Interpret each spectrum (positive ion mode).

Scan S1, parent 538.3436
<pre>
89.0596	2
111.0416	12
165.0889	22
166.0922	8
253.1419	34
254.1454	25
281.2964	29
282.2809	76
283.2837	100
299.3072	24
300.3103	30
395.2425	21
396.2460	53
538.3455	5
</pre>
Unknown. Observed at 702 s.

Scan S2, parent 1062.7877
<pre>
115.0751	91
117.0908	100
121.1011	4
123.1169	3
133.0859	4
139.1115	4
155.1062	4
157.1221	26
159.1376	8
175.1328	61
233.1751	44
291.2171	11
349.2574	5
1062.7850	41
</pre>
No confident match or formula. Observed at 707 s.

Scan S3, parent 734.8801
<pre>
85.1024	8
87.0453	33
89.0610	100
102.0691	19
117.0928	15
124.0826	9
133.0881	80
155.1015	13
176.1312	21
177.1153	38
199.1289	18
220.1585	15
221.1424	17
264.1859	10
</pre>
Not annotated. Observed at 622 s.

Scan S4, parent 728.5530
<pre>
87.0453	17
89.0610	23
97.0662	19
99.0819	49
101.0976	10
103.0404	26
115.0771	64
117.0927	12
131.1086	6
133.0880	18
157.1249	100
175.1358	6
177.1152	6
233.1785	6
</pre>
Unknown. Observed at 663 s.

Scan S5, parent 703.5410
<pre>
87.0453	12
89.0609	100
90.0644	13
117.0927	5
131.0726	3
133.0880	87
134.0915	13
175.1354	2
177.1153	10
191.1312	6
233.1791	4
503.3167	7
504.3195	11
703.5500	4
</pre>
No annotation. Observed at 687 s.

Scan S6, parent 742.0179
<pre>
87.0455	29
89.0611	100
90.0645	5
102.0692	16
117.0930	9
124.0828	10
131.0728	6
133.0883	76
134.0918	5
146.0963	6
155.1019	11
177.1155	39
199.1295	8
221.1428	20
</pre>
Unassigned. Observed at 596 s.

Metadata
Sample origin: Burkholderia
Mass spectrometer: Orbitrap ID-X
Medium: 2S4G
Extract: XAD resin
Method: Orbitrap ID-X LC-MS/MS
Data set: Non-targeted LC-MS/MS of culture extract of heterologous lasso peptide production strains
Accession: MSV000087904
